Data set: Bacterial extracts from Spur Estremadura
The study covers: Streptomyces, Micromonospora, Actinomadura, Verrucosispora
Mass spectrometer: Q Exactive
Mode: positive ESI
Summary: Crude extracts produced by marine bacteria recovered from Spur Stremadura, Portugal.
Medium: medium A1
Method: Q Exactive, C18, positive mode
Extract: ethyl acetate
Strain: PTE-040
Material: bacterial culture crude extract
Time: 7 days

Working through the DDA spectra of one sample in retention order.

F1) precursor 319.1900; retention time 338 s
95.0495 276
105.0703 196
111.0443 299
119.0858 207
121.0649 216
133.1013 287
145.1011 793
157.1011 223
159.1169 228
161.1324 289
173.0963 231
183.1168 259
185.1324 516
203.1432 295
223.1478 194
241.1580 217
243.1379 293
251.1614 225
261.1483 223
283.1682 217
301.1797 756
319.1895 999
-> The ion is C19H27O4+.
Candidates, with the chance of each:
CC12CCC3C(CC(=O)C4CC(O)C(O)CC43C)C1CCC(=O)O2 as [M+H-H2O]+, p=0.09
CC12CCC3C(CCC4C(=O)C(=O)CCC43C)C1CCC(=O)O2 as [M+H]+, p=0.09
CC12CCC3C(CC(O)C4=CC(=O)CCC43C)C1CCC(=O)O2 as [M+H]+, p=0.08
CC12CCC3C(CCC45OC4C(=O)CCC35C)C1CCC(=O)O2 as [M+H]+ (in silico), p=0.05
something else, p=0.69

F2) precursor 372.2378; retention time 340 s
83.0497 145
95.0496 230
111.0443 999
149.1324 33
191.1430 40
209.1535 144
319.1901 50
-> Main product ions: 319.1901 C19H27O4+, 209.1535 C13H21O2+, 111.0443 C6H7O2+, 95.0496 C6H7O+, 83.0497 C5H7O+. C19H34NO6+; most likely C19H30O6 as [M+NH4]+. No structure assigned.

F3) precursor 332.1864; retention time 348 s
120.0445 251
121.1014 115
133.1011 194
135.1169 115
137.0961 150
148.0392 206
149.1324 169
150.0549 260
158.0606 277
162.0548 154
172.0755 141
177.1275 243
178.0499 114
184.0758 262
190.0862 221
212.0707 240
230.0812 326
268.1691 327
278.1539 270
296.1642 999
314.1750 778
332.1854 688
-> Ion formula probably C19H26NO4+.

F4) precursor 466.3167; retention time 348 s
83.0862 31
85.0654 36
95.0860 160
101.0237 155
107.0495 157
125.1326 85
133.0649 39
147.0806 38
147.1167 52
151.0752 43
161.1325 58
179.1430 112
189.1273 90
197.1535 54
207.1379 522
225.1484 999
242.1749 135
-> Ion formula probably C26H44NO6+. This ion alone may not settle the call.

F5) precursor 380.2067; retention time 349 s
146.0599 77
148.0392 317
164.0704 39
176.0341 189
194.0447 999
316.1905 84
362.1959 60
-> Assigned ions: 194.0447 C9H8NO4+, 148.0392 C8H6NO2+. C20H30NO6+; most likely C20H29NO6 as [M+H]+. No structure assigned. Likely class: Carboxylic acids and derivatives.

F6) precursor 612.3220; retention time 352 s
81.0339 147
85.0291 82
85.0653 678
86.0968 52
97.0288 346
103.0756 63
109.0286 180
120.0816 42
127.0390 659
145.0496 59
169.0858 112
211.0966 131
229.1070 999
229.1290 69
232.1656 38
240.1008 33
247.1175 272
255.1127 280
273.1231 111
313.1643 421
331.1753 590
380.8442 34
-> Fragments: 331.1753 C16H27O7+, 313.1643 C16H25O6+, 229.1070 C11H17O5+, 127.0390 C6H7O3+, 97.0288 C5H5O2+, 85.0653 C5H9O+. C27H50NO14+; most likely C27H46O14 as [M+NH4]+. No structure assigned.

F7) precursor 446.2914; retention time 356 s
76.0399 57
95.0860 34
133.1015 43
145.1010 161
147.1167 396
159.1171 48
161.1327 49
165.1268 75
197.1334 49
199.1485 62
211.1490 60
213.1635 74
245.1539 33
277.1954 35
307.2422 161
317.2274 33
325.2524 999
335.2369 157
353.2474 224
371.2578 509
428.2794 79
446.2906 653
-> Peaks explained: 371.2578 C24H35O3+, 325.2524 C23H33O+. The ion is C26H40NO5+.

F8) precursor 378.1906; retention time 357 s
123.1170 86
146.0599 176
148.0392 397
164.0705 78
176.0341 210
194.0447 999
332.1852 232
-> Fragment formulas: 194.0447 C9H8NO4+, 148.0392 C8H6NO2+. C20H28NO6+; most likely C20H27NO6 as [M+H]+. No structure assigned. Likely class: Carboxylic acids and derivatives.

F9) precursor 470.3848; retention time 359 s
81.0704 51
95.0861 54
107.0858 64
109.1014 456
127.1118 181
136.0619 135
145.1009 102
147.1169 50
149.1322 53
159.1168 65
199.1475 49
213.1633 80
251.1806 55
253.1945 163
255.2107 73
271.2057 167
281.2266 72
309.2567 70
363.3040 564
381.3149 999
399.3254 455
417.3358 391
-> C27H52NO5+; most likely C27H48O5 as [M+NH4]+. No structure assigned. Likely class: Steroids and steroid derivatives.
Candidates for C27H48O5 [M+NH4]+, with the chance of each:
5beta-Bufol, CC(CCCC(C)(O)CO)C1CCC2C3C(O)CC4CC(O)CCC4(C)C3CC(O)C12C, p=0.14
5b-Cholestane-3a,7a,12a,24,25-pentol, CC(CCC(O)C(C)(C)O)C1CCC2C3C(O)CC4CC(O)CCC4(C)C3CC(O)C12C, p=0.08
5b-Cholestane-3a,7a,12a,23R,25-pentol, CC(CC(O)CC(C)(C)O)C1CCC2C3C(O)CC4CC(O)CCC4(C)C3CC(O)C12C, p=0.05
5beta-cholestane-3alpha,7alpha,12alpha,24,26-pentol, CC(CO)C(O)CCC(C)C1CCC2C3C(O)CC4CC(O)CCC4(C)C3CC(O)C12C, p=0.04
something else, p=0.69

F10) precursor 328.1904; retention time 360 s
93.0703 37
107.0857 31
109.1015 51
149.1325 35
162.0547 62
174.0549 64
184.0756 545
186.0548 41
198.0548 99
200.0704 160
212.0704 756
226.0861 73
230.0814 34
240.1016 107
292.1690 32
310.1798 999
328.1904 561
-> Level 4: C20H26NO3+.

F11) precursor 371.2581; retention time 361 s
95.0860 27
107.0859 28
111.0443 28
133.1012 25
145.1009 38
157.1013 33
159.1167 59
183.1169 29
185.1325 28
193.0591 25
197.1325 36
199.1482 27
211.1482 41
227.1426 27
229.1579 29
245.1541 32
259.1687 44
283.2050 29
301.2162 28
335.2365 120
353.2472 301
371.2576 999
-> Main product ions: 353.2472 C24H33O2+, 335.2365 C24H31O+, 159.1167 C12H15+. The ion is C24H35O3+.

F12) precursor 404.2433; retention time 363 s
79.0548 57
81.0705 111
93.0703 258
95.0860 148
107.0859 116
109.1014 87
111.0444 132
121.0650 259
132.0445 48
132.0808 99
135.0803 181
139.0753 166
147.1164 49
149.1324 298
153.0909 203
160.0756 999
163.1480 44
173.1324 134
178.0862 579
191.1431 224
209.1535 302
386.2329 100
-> Fragments: 178.0862 C10H12NO2+, 160.0756 C10H10NO+. C23H34NO5+; most likely C23H33NO5 as [M+H]+. No structure assigned.

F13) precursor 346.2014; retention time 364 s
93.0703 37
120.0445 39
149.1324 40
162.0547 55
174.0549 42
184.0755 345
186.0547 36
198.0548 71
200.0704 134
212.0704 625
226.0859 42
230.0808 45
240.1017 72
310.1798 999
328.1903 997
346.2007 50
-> Main product ions: 328.1903 C20H26NO3+, 310.1798 C20H24NO2+, 200.0704 C12H10NO2+, 184.0755 C12H10NO+. Precursor ion composition C20H28NO4+; no structure assigned.

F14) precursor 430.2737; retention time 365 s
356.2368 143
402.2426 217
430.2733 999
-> Fragments: 402.2426 C27H32NO2+, 356.2368 C26H30N+. The ion is C29H36NO2+.

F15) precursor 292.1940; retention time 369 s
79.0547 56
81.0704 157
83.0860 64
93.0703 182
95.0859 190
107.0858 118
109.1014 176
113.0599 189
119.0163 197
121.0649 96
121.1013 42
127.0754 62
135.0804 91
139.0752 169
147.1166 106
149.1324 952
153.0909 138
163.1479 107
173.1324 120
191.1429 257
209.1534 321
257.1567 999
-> Fragments: 257.1567 C14H25O2S+, 209.1534 C13H21O2+, 149.1324 C11H17+. C14H30NO3S+; most likely C14H26O3S as [M+NH4]+. No structure assigned.

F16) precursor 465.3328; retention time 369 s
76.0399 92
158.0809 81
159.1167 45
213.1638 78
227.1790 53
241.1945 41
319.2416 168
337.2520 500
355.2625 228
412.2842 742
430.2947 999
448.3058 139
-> The ion is C26H45N2O5+. Likely class: Steroids and steroid derivatives.

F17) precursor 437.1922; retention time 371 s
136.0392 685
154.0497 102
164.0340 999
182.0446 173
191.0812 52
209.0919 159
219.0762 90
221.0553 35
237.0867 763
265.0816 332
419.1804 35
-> C21H29N2O8+; most likely C21H28N2O8 as [M+H]+. No structure assigned. Likely class: Benzene and substituted derivatives.
Candidates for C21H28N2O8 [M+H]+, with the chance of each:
Deisovalerylblastmycin, CCCCC1C(=O)OC(C)C(NC(=O)c2cccc(NC=O)c2O)C(=O)OC(C)C1O, p=0.49
something else, p=0.51

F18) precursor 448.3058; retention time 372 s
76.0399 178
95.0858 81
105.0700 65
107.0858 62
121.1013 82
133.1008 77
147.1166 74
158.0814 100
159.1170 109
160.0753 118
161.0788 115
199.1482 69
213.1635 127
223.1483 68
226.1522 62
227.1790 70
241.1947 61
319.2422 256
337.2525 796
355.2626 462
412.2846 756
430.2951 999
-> The ion is C26H42NO5+. Likely class: Steroids and steroid derivatives.

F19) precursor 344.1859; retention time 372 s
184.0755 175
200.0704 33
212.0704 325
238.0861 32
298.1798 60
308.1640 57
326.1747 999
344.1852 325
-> Peaks explained: 326.1747 C20H24NO3+, 212.0704 C13H10NO2+, 184.0755 C12H10NO+. The ion is C20H26NO4+.

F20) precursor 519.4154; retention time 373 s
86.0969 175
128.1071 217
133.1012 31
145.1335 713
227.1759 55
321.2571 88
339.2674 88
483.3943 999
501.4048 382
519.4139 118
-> Assigned ions: 483.3943 C31H51N2O2+, 145.1335 C7H17N2O+. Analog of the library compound (CC(CCC(=O)N1CCNCC1)C1CCC2C3CCC4CC(O)CCC4(C)C3CC(O)C12C); mass difference +58.0419, +C3H6O. That gives C31H54N2O4 ([M+H]+). The scaffold is a hypothesis.

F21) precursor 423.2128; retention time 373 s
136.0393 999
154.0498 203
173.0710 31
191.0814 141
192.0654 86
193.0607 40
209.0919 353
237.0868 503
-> C21H31N2O7+; most likely C21H30N2O7 as [M+H]+. No structure assigned. Likely class: Carboxylic acids and derivatives.

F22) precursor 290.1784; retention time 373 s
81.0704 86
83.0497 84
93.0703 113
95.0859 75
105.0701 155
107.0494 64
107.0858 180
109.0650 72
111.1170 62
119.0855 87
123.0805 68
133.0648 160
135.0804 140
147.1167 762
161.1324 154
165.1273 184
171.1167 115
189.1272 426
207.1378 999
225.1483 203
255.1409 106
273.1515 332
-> C14H28NO3S+; most likely C14H24O3S as [M+NH4]+. No structure assigned.

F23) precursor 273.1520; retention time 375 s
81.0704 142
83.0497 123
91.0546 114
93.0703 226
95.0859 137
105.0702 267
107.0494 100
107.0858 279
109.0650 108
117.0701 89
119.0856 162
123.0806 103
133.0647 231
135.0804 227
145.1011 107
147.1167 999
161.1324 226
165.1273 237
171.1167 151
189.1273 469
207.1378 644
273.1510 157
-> Peaks explained: 207.1378 C13H19O2+, 147.1167 C11H15+. Ion formula probably C14H25O3S+. Possibly an in-source product of F22.

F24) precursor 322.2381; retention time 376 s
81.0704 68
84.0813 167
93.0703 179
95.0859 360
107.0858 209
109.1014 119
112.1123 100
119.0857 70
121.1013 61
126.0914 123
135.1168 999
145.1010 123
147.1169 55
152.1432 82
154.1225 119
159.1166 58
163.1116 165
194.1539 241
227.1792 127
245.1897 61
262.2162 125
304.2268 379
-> The ion is C19H32NO3+.

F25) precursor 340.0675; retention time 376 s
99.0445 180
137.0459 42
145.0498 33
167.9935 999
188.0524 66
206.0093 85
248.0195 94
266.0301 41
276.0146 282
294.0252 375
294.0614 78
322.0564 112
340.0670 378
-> Fragment formulas: 322.0564 C15H16NO3S2+, 294.0252 C13H12NO3S2+, 276.0146 C13H10NO2S2+, 248.0195 C12H10NOS2+, 167.9935 C7H6NS2+, 99.0445 C5H7O2+. C15H18NO4S2+; most likely C15H17NO4S2 as [M+H]+. No structure assigned. Likely class: Benzothiazoles.
